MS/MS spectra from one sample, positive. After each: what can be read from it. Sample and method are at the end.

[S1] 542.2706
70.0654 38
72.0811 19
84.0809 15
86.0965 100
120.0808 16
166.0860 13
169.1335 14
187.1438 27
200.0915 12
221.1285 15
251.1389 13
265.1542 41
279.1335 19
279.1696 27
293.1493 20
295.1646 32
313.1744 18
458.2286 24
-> Ion C25H40N3O10+, likely [M+H]+ of C25H39N3O10; structure open. tR 135 s.
Possible structures for C25H39N3O10 [M+H]+ (probability): CC(C)CC(NC(=O)C(NCC(=O)C(O)C(O)C(O)CO)C(C)O)C(=O)NC(Cc1ccccc1)C(=O)O (in silico) 0.16; CCC(C)C(NC(=O)C(NCC(=O)C(O)C(O)C(O)CO)C(C)O)C(=O)NC(Cc1ccccc1)C(=O)O (in silico) 0.03; not listed 0.81
Peak assignments: 70.0654: C4H8N+; 72.0811: C4H10N+; 84.0809: C5H10N+; 86.0965: C5H12N+; 120.0808: C8H10N+; 166.0860: C9H12NO2+; 169.1335: C9H17N2O+; 187.1438: C9H19N2O2+; 200.0915: C9H14NO4+; 221.1285: C12H17N2O2+; 251.1389: C13H19N2O3+; 265.1542: C14H21N2O3+; 279.1335: C14H19N2O4+; 279.1696: C15H23N2O3+; 293.1493: C15H21N2O4+; 295.1646: C15H23N2O4+; 313.1744: C15H25N2O5+; 458.2286: C24H32N3O6+ (CH8O4 lost)

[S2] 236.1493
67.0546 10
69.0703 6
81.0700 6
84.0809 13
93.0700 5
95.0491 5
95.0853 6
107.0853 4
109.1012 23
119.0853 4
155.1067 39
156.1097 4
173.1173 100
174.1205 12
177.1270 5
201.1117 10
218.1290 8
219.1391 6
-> Ion C10H22NO5+, likely [M+NH4]+ of C10H18O5; structure open. tR 151 s.
Possible structures for C10H18O5 [M+NH4]+ (probability): 2-Hydroxydecanedioic acid, O=C(O)CCCCCCCC(O)C(=O)O 0.24; not listed 0.76
Peak assignments: 67.0546: C5H7+; 69.0703: C5H9+; 81.0700: C6H9+; 93.0700: C7H9+; 95.0491: C6H7O+; 95.0853: C7H11+; 107.0853: C8H11+; 109.1012: C8H13+; 155.1067: C9H15O2+ (CH7NO3 lost); 173.1173: C9H17O3+ (CH5NO2 lost); 201.1117: C10H17O4+ (H2O + NH3 lost)

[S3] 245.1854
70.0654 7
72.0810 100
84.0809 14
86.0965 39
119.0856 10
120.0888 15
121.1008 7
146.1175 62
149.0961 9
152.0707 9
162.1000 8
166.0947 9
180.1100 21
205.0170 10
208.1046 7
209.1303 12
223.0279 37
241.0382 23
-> Ion C12H25N2O3+, likely [M+H]+ of C12H24N2O3; structure open. Class: Carboxylic acids and derivatives. tR 134 s.
Possible structures for C12H24N2O3 [M+H]+ (probability): COC(=O)C(CC(C)C)NC(=O)C(N)C(C)C 0.11; not listed 0.89
Peak assignments: 70.0654: C4H8N+; 72.0810: C4H10N+; 84.0809: C5H10N+; 86.0965: C5H12N+; 119.0856: C9H11+; 146.1175: C7H16NO2+ (C5H9NO lost); 149.0961: C10H13O+ (C2H12N2O2 lost)

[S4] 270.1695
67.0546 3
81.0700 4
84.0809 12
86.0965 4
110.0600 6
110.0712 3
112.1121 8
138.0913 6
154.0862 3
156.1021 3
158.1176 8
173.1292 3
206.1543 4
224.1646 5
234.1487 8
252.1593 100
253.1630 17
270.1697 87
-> The ion is C14H24NO4+. tR 157 s.
Peak assignments: 81.0700: C6H9+; 84.0809: C5H10N+; 86.0965: C5H12N+; 110.0600: C6H8NO+; 112.1121: C7H14N+; 138.0913: C8H12NO+; 158.1176: C8H16NO2+; 224.1646: C13H22NO2+ (CH2O2 lost); 234.1487: C14H20NO2+ (2 H2O lost); 252.1593: C14H22NO3+ (H2O lost); 270.1697: precursor

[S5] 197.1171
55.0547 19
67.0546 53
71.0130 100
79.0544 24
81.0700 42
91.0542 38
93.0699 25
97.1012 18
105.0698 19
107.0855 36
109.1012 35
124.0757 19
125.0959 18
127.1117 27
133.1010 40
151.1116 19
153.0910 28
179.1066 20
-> The ion is C11H17O3+. tR 156 s.
Peak assignments: 55.0547: C4H7+; 67.0546: C5H7+; 71.0130: C3H3O2+; 79.0544: C6H7+; 81.0700: C6H9+; 91.0542: C7H7+; 93.0699: C7H9+; 97.1012: C7H13+; 105.0698: C8H9+ (C3H8O3 lost); 107.0855: C8H11+ (C3H6O3 lost); 109.1012: C8H13+ (C3H4O3 lost); 125.0959: C8H13O+ (C3H4O2 lost); 127.1117: C8H15O+ (C3H2O2 lost); 151.1116: C10H15O+ (CH2O2 lost); 153.0910: C9H13O2+ (C2H4O lost); 179.1066: C11H15O2+ (H2O lost)

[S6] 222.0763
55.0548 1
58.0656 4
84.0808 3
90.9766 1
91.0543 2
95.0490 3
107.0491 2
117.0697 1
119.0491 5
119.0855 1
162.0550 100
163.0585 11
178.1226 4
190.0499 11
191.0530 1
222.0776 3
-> Ion C11H12NO4+, likely [M+H]+ of C11H11NO4; structure open. tR 139 s.
Possible structures for C11H11NO4 [M+H]+ (probability): Methyl 5-hydroxyoxindole-3-acetate, COC(=O)CC1C(=O)Nc2ccc(O)cc21 0.12; not listed 0.88
Peak assignments: 58.0656: C3H8N+; 119.0491: C8H7O+; 162.0550: C9H8NO2+ (C2H4O2 lost); 190.0499: C10H8NO3+ (CH4O lost); 222.0776: precursor

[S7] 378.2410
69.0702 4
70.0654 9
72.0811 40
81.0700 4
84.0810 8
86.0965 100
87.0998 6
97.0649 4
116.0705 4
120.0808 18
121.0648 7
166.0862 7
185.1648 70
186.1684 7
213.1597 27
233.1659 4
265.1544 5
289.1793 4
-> Ion C20H32N3O4+, likely [M+H]+ of C20H31N3O4; structure open. Class: Polypeptides. tR 153 s.
Possible structures for C20H31N3O4 [M+H]+ (probability): Ile-Val-Phe, CCC(C)C(N)C(=O)NC(C(=O)NC(Cc1ccccc1)C(=O)O)C(C)C 0.44; Leu-Val-Phe, CC(C)CC(N)C(=O)NC(C(=O)NC(Cc1ccccc1)C(=O)O)C(C)C 0.04; Val-Ile-Phe, CCC(C)C(NC(=O)C(N)C(C)C)C(=O)NC(Cc1ccccc1)C(=O)O 0.03; not listed 0.49
Peak assignments: 69.0702: C5H9+; 70.0654: C4H8N+; 72.0811: C4H10N+; 81.0700: C6H9+; 84.0810: C5H10N+; 86.0965: C5H12N+; 120.0808: C8H10N+; 121.0648: C8H9O+; 166.0862: C9H12NO2+; 185.1648: C10H21N2O+; 213.1597: C11H21N2O2+; 233.1659: C14H21N2O+; 265.1544: C14H21N2O3+

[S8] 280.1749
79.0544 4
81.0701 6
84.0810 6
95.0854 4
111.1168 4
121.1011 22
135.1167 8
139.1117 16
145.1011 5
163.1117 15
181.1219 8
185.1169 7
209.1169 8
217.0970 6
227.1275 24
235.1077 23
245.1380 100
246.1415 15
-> Ion C12H26NO6+, likely [M+NH4]+ of C12H22O6; structure open. tR 145 s.
Peak assignments: 79.0544: C6H7+; 81.0701: C6H9+; 95.0854: C7H11+; 111.1168: C8H15+; 135.1167: C10H15+; 139.1117: C9H15O+; 145.1011: C11H13+; 163.1117: C11H15O+; 181.1219: C11H17O2+ (CH9NO4 lost); 185.1169: C10H17O3+ (C2H9NO3 lost); 209.1169: C12H17O3+ (H9NO3 lost); 227.1275: C12H19O4+ (2 H2O + NH3 lost); 245.1380: C12H21O5+ (H2O + NH3 lost)

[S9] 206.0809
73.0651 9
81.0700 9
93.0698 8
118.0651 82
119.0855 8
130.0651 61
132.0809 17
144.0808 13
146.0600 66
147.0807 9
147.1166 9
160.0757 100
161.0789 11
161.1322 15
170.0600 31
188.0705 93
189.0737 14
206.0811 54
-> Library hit: Indolelactic acid; C11H11NO3; [M+H]+; O=C(O)C(O)Cc1c[nH]c2ccccc12. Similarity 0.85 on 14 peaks. tR 145 s.
Peak assignments: 118.0651: C8H8N+ (C3H4O3 lost); 130.0651: C9H8N+ indolylmethyl (quinolinium); 132.0809: C9H10N+ (C2H2O3 lost); 144.0808: C10H10N+ (CH2O3 lost); 146.0600: C9H8NO+ (C2H4O2 lost); 160.0757: C10H10NO+ (CH2O2 lost); 170.0600: C11H8NO+ (2 H2O lost); 188.0705: C11H10NO2+ (H2O lost); 206.0811: precursor

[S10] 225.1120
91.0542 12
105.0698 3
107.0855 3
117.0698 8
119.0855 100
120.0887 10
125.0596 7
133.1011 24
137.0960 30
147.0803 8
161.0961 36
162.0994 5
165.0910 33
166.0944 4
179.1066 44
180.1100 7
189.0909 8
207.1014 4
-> The ion is C12H17O4+. tR 135 s.
Peak assignments: 91.0542: C7H7+; 117.0698: C9H9+; 119.0855: C9H11+; 125.0596: C7H9O2+; 137.0960: C9H13O+ (C3H4O3 lost); 147.0803: C10H11O+ (C2H6O3 lost); 161.0961: C11H13O+ (CH2O2 + H2O lost); 165.0910: C10H13O2+ (C2H4O2 lost); 179.1066: C11H15O2+ (CH2O2 lost); 189.0909: C12H13O2+ (2 H2O lost); 207.1014: C12H15O3+ (H2O lost)

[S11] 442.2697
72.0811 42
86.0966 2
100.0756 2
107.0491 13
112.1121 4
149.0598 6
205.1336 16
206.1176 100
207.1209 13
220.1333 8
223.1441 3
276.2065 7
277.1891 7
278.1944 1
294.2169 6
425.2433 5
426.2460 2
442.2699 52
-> Ion C25H36N3O4+, likely [M+H]+ of C25H35N3O4; structure open. tR 136 s.
Possible structures for C25H35N3O4 [M+H]+ (probability): NCCCCN(CCCNC(=O)CCc1ccc(O)cc1)C(=O)CCc1ccc(O)cc1 (in silico) 0.17; O=C(CCc1ccc(O)cc1)NCCCCNCCCNC(=O)CCc1ccc(O)cc1 (in silico) 0.03; not listed 0.80
Peak assignments: 72.0811: C4H10N+; 107.0491: C7H7O+; 149.0598: C9H9O2+; 205.1336: C12H17N2O+; 206.1176: C12H16NO2+; 220.1333: C13H18NO2+; 276.2065: C16H26N3O+; 294.2169: C16H28N3O2+; 425.2433: C25H33N2O4+ (NH3 lost); 442.2699: precursor

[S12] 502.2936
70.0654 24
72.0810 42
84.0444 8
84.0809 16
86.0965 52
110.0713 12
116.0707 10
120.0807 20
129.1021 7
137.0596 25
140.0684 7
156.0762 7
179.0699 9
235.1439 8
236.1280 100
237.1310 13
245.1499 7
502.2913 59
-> Ion C27H40N3O6+, likely [M+H]+ of C27H39N3O6; structure open. Class: Phenols. tR 145 s.
Possible structures for C27H39N3O6 [M+H]+ (probability): COc1cc(CCC(=O)NCCCCNCCCNC(=O)CCc2ccc(O)c(OC)c2)ccc1O (in silico) 0.07; COc1cc(CCC(=O)NCCCN(CCCCN)C(=O)CCc2ccc(O)c(OC)c2)ccc1O (in silico) 0.03; not listed 0.90
Peak assignments: 70.0654: C4H8N+; 72.0810: C4H10N+; 84.0444: C4H6NO+; 84.0809: C5H10N+; 86.0965: C5H12N+; 110.0713: C5H8N3+; 116.0707: C5H10NO2+; 120.0807: C8H10N+; 129.1021: C6H13N2O+; 137.0596: C8H9O2+; 156.0762: C6H10N3O2+; 179.0699: C10H11O3+; 235.1439: C13H19N2O2+; 236.1280: C13H18NO3+; 245.1499: C11H21N2O4+; 502.2913: precursor

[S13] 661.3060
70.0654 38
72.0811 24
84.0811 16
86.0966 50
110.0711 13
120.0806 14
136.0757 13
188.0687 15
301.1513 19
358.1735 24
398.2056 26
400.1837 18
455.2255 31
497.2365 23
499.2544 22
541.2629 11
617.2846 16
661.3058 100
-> Ion C30H46N4NaO11+, likely [M+Na]+ of C30H46N4O11; structure open. tR 149 s.
Possible structures for C30H46N4O11 [M+Na]+ (probability): CC(C)CC(NC(=O)C(NCC(=O)C(O)C(O)C(O)CO)C(C)O)C(=O)NC(Cc1ccccc1)C(=O)N1CCCC1C(=O)O (in silico) 0.09; CC(C)CC(NC(=O)C1CCCN1C(=O)C(NCC(=O)C(O)C(O)C(O)CO)C(C)O)C(=O)NC(Cc1ccccc1)C(=O)O (in silico) 0.07; not listed 0.84
Peak assignments: 70.0654: C4H8N+; 72.0811: C4H10N+; 84.0811: C5H10N+; 86.0966: C5H12N+; 110.0711: C5H8N3+; 120.0806: C8H10N+; 136.0757: C8H10NO+; 188.0687: C9H11NNaO2+; 358.1735: C17H25N3NaO4+; 661.3058: precursor

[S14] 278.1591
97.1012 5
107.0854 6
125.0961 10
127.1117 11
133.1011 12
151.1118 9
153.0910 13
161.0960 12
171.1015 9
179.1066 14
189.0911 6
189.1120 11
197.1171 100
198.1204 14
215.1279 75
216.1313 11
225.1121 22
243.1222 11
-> Ion C12H24NO6+, likely [M+NH4]+ of C12H20O6; structure open. tR 155 s.
Possible structures for C12H20O6 [M+NH4]+ (probability): O=C(O)CCCCCCCC(=O)CC(O)C(=O)O (in silico) 0.14; 8-[(2S,4S)-2,4-dihydroxy-3-oxooxolan-2-yl]octanoic acid, O=C(O)CCCCCCCC1(O)OCC(O)C1=O 0.09; not listed 0.77
Peak assignments: 97.1012: C7H13+; 107.0854: C8H11+; 125.0961: C8H13O+; 127.1117: C8H15O+; 151.1118: C10H15O+; 153.0910: C9H13O2+; 161.0960: C11H13O+; 171.1015: C9H15O3+; 179.1066: C11H15O2+ (CH9NO4 lost); 189.0911: C12H13O2+ (H11NO4 lost); 189.1120: C9H17O4+ (C3H7NO2 lost); 197.1171: C11H17O3+ (CH7NO3 lost); 215.1279: C11H19O4+ (CH5NO2 lost); 225.1121: C12H17O4+ (2 H2O + NH3 lost); 243.1222: C12H19O5+ (H2O + NH3 lost)

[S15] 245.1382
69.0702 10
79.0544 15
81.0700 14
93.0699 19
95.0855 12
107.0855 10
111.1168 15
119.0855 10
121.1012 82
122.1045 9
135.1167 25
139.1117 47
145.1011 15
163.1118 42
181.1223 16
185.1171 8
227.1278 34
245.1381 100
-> The ion is C12H21O5+. tR 142 s.
Peak assignments: 69.0702: C5H9+; 79.0544: C6H7+; 81.0700: C6H9+; 93.0699: C7H9+; 95.0855: C7H11+; 107.0855: C8H11+; 111.1168: C8H15+; 119.0855: C9H11+; 135.1167: C10H15+; 139.1117: C9H15O+; 145.1011: C11H13+; 163.1118: C11H15O+ (CH6O4 lost); 181.1223: C11H17O2+ (CH2O2 + H2O lost); 185.1171: C10H17O3+ (C2H4O2 lost); 227.1278: C12H19O4+ (H2O lost); 245.1381: precursor

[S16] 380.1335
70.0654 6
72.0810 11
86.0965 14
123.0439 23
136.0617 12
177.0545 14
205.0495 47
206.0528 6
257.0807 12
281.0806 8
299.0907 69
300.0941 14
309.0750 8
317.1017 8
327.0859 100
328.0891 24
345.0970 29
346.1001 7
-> Ion C18H22NO8+, likely [M+NH4]+ of C18H18O8; structure open. tR 136 s.
Possible structures for C18H18O8 [M+NH4]+ (probability): 2,3-bis[(3,4-dihydroxyphenyl)methyl]butanedioic acid, O=C(O)C(Cc1ccc(O)c(O)c1)C(Cc1ccc(O)c(O)c1)C(=O)O 0.24; 2,2-bis[(3,4-dihydroxyphenyl)methyl]butanedioic acid, O=C(O)CC(Cc1ccc(O)c(O)c1)(Cc1ccc(O)c(O)c1)C(=O)O 0.04; not listed 0.72
Peak assignments: 123.0439: C7H7O2+; 177.0545: C10H9O3+; 205.0495: C11H9O4+; 257.0807: C15H13O4+; 281.0806: C17H13O4+ (CH9NO4 lost); 299.0907: C17H15O5+ (CH7NO3 lost); 309.0750: C18H13O5+ (H9NO3 lost); 317.1017: C17H17O6+ (CH5NO2 lost); 327.0859: C18H15O6+ (2 H2O + NH3 lost); 345.0970: C18H17O7+ (H2O + NH3 lost)

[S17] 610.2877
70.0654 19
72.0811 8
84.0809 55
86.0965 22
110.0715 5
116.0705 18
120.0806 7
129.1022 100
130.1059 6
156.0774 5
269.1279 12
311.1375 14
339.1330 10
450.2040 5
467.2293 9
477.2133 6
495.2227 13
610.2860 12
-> Ion C31H40N5O8+, likely [M+H]+ of C31H39N5O8; structure open. tR 142 s.
Peak assignments: 70.0654: C4H8N+; 72.0811: C4H10N+; 84.0809: C5H10N+; 86.0965: C5H12N+; 110.0715: C5H8N3+; 116.0705: C5H10NO2+; 120.0806: C8H10N+; 129.1022: C6H13N2O+; 156.0774: C6H10N3O2+; 269.1279: C16H17N2O2+; 339.1330: C19H19N2O4+; 467.2293: C25H31N4O5+; 477.2133: C26H29N4O5+; 495.2227: C26H31N4O6+; 610.2860: precursor

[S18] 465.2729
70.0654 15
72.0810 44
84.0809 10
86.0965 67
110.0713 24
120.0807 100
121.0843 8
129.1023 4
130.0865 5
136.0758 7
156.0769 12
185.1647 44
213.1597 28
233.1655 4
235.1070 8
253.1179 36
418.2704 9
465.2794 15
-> Ion C23H37N4O6+, likely [M+H]+ of C23H36N4O6; structure open. tR 143 s.
Possible structures for C23H36N4O6 [M+H]+ (probability): CC(C)CC(NC(=O)C(N)C(C)C)C(=O)NC(Cc1ccccc1)C(=O)NC(CO)C(=O)O (in silico) 0.13; CCC(C)C(NC(=O)C(N)C(C)C)C(=O)NC(Cc1ccccc1)C(=O)NC(CO)C(=O)O (in silico) 0.05; not listed 0.82
Peak assignments: 70.0654: C4H8N+; 72.0810: C4H10N+; 84.0809: C5H10N+; 86.0965: C5H12N+; 110.0713: C5H8N3+; 120.0807: C8H10N+; 129.1023: C6H13N2O+; 130.0865: C6H12NO2+; 136.0758: C8H10NO+; 156.0769: C6H10N3O2+; 185.1647: C10H21N2O+; 213.1597: C11H21N2O2+; 233.1655: C14H21N2O+; 235.1070: C12H15N2O3+; 253.1179: C12H17N2O4+

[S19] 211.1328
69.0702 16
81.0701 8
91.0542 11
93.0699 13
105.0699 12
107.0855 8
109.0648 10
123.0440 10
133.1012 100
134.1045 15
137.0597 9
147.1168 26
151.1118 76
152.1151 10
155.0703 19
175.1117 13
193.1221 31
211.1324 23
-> [M+H]+ of Jasmonic acid (C12H18O3); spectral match. CCC=CCC1C(=O)CCC1CC(=O)O. tR 135 s.
Peak assignments: 69.0702: C5H9+; 81.0701: C6H9+; 91.0542: C7H7+; 93.0699: C7H9+; 105.0699: C8H9+; 107.0855: C8H11+; 109.0648: C7H9O+; 137.0597: C8H9O2+ (C4H10O lost); 147.1168: C11H15+ (CH2O2 + H2O lost); 151.1118: C10H15O+ (C2H4O2 lost); 155.0703: C8H11O3+ (C4H8 lost); 175.1117: C12H15O+ (2 H2O lost); 193.1221: C12H17O2+ (H2O lost); 211.1324: precursor

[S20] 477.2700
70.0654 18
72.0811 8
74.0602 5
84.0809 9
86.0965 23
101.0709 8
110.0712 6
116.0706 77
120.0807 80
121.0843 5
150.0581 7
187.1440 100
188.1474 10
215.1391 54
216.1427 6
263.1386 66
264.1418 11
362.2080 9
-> Ion C24H37N4O6+, likely [M+H]+ of C24H36N4O6; structure open. tR 156 s.
Possible structures for C24H36N4O6 [M+H]+ (probability): CCC(C)C(NC(=O)C(N)C(C)O)C(=O)NC(Cc1ccccc1)C(=O)N1CCCC1C(=O)O (in silico) 0.19; CC(C)CC(NC(=O)C(N)C(C)O)C(=O)NC(Cc1ccccc1)C(=O)N1CCCC1C(=O)O (in silico) 0.03; not listed 0.78
Peak assignments: 70.0654: C4H8N+; 72.0811: C4H10N+; 74.0602: C3H8NO+; 84.0809: C5H10N+; 86.0965: C5H12N+; 101.0709: C4H9N2O+; 110.0712: C5H8N3+; 116.0706: C5H10NO2+; 120.0807: C8H10N+; 187.1440: C9H19N2O2+; 215.1391: C10H19N2O3+; 263.1386: C14H19N2O3+; 362.2080: C19H28N3O4+

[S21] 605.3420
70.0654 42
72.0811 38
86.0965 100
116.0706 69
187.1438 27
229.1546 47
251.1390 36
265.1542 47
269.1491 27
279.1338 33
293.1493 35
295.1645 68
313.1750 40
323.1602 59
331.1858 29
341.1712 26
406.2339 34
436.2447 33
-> Ion C27H49N4O11+, likely [M+H]+ of C27H48N4O11; structure open. tR 138 s.
Peak assignments: 70.0654: C4H8N+; 72.0811: C4H10N+; 86.0965: C5H12N+; 116.0706: C5H10NO2+; 187.1438: C9H19N2O2+; 229.1546: C11H21N2O3+; 251.1390: C13H19N2O3+; 265.1542: C14H21N2O3+; 269.1491: C13H21N2O4+; 279.1338: C14H19N2O4+; 293.1493: C15H21N2O4+; 295.1645: C15H23N2O4+; 313.1750: C15H25N2O5+; 323.1602: C16H23N2O5+; 331.1858: C15H27N2O6+; 341.1712: C16H25N2O6+; 406.2339: C23H34O6+•; 436.2447: C24H36O7+•

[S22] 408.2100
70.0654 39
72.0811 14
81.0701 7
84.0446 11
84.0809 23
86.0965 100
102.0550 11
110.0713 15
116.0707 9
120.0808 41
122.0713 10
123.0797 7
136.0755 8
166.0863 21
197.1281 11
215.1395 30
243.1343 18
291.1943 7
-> Ion C20H30N3O6+, likely [M+H]+ of C20H29N3O6; structure open. tR 148 s.
Peak assignments: 70.0654: C4H8N+; 72.0811: C4H10N+; 81.0701: C6H9+; 84.0446: C4H6NO+; 84.0809: C5H10N+; 86.0965: C5H12N+; 102.0550: C4H8NO2+; 110.0713: C5H8N3+; 116.0707: C5H10NO2+; 120.0808: C8H10N+; 122.0713: C6H8N3+; 123.0797: C8H11O+; 136.0755: C8H10NO+; 166.0863: C9H12NO2+; 197.1281: C10H17N2O2+; 215.1395: C10H19N2O3+; 243.1343: C11H19N2O4+

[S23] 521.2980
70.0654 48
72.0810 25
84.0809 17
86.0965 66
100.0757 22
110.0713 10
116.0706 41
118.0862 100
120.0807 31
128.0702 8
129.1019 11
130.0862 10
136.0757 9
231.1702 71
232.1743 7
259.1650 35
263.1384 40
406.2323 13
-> Ion C26H41N4O7+, likely [M+H]+ of C26H40N4O7; structure open. Class: Carboxylic acids and derivatives. tR 155 s.
Peak assignments: 70.0654: C4H8N+; 72.0810: C4H10N+; 84.0809: C5H10N+; 86.0965: C5H12N+; 100.0757: C5H10NO+; 110.0713: C5H8N3+; 116.0706: C5H10NO2+; 118.0862: C5H12NO2+; 120.0807: C8H10N+; 128.0702: C6H10NO2+; 129.1019: C6H13N2O+; 130.0862: C6H12NO2+; 136.0757: C8H10NO+; 231.1702: C11H23N2O3+; 259.1650: C12H23N2O4+; 263.1384: C14H19N2O3+; 406.2323: C21H32N3O5+

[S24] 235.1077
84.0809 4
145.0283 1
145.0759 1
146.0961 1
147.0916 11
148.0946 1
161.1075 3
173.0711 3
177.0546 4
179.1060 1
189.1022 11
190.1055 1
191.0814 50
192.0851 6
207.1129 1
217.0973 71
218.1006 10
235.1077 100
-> The ion is C12H15N2O3+. tR 144 s.
Peak assignments: 84.0809: C5H10N+; 147.0916: C9H11N2+ (C3H4O3 lost); 161.1075: C10H13N2+ (C2H2O3 lost); 177.0546: C10H9O3+ (C2H6N2 lost); 189.1022: C11H13N2O+ (CH2O2 lost); 191.0814: C10H11N2O2+ (C2H4O lost); 217.0973: C12H13N2O2+ (H2O lost); 235.1077: precursor

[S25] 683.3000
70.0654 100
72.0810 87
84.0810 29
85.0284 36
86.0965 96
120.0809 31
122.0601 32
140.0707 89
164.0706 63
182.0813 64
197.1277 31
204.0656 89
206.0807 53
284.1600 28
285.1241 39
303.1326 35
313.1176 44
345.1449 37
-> Ion C27H47N4O16+; neutral C27H46N4O16, RDBE 7; structure open. tR 145 s.
Peak assignments: 70.0654: C4H8N+; 72.0810: C4H10N+; 84.0810: C5H10N+; 85.0284: C4H5O2+; 86.0965: C5H12N+; 120.0809: C8H10N+; 122.0601: C7H8NO+; 140.0707: C7H10NO2+; 164.0706: C9H10NO2+; 182.0813: C9H12NO3+; 197.1277: C10H17N2O2+; 204.0656: C11H10NO3+; 206.0807: C11H12NO3+; 284.1600: C13H22N3O4+; 285.1241: C16H17N2O3+; 303.1326: C16H19N2O4+; 313.1176: C17H17N2O4+; 345.1449: C18H21N2O5+

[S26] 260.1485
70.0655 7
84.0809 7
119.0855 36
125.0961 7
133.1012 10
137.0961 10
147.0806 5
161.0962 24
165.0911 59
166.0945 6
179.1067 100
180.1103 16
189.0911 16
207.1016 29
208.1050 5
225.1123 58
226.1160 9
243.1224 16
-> Ion C12H22NO5+, likely [M+NH4]+ of C12H18O5; structure open. tR 137 s.
Peak assignments: 119.0855: C9H11+; 125.0961: C8H13O+; 137.0961: C9H13O+; 147.0806: C10H11O+; 161.0962: C11H13O+ (CH9NO4 lost); 165.0911: C10H13O2+ (C2H9NO3 lost); 179.1067: C11H15O2+ (CH7NO3 lost); 189.0911: C12H13O2+ (H9NO3 lost); 207.1016: C12H15O3+ (2 H2O + NH3 lost); 225.1123: C12H17O4+ (H2O + NH3 lost); 243.1224: C12H19O5+ (NH3 lost)

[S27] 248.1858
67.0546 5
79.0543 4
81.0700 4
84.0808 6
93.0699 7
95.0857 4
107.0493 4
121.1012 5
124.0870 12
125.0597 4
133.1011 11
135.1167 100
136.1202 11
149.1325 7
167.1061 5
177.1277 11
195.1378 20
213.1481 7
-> Ion C12H26NO4+, likely [M+NH4]+ of C12H22O4; structure open. tR 134 s.
Peak assignments: 67.0546: C5H7+; 93.0699: C7H9+; 107.0493: C7H7O+; 135.1167: C10H15+; 149.1325: C11H17+ (CH9NO4 lost); 167.1061: C10H15O2+ (C2H11NO2 lost); 177.1277: C12H17O+ (H9NO3 lost); 195.1378: C12H19O2+ (2 H2O + NH3 lost); 213.1481: C12H21O3+ (H2O + NH3 lost)

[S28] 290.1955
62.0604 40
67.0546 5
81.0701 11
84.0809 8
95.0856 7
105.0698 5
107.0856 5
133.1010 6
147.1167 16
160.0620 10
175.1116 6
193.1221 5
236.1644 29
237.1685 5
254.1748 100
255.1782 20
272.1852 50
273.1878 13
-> Ion C14H28NO5+, likely [M+H]+ of C14H27NO5; structure open. tR 150 s.
Peak assignments: 62.0604: C2H8NO+; 67.0546: C5H7+; 81.0701: C6H9+; 84.0809: C5H10N+; 95.0856: C7H11+; 105.0698: C8H9+; 107.0856: C8H11+; 147.1167: C11H15+; 175.1116: C12H15O+; 193.1221: C12H17O2+ (C2H11NO3 lost); 236.1644: C14H22NO2+ (3 H2O lost); 254.1748: C14H24NO3+ (2 H2O lost); 272.1852: C14H26NO4+ (H2O lost)

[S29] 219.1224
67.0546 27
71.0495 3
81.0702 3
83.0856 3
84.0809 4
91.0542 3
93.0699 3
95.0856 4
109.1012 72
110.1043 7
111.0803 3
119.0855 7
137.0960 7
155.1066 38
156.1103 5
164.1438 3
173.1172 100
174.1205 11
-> Ion C10H19O5+, likely [M+H]+ of C10H18O5; structure open. tR 150 s.
Possible structures for C10H18O5 [M+H]+ (probability): 2-Hydroxydecanedioic acid, O=C(O)CCCCCCCC(O)C(=O)O 0.44; not listed 0.56
Peak assignments: 67.0546: C5H7+; 95.0856: C7H11+; 109.1012: C8H13+; 119.0855: C9H11+; 137.0960: C9H13O+ (CH6O4 lost); 155.1066: C9H15O2+ (CH2O2 + H2O lost); 173.1172: C9H17O3+ (CH2O2 lost)

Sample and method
Source: Mus musculus
Mass spectrometer: Q Exactive
Preparation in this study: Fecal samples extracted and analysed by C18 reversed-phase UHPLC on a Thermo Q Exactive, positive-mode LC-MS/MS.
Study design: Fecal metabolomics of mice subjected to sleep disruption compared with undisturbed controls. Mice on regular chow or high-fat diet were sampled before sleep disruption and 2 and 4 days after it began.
Treatment: control (no sleep disruption)
Strain: C57BL/6N
Medium: regular chow diet
Latitude and longitude as deposited: 42.06 N, 87.67 W
Time: before sleep disruption
Material: feces
Method: C18 RP UHPLC, Q Exactive, positive mode
Dataset: ONR MouseStudy
Keywords: Sleep Disruption
MassIVE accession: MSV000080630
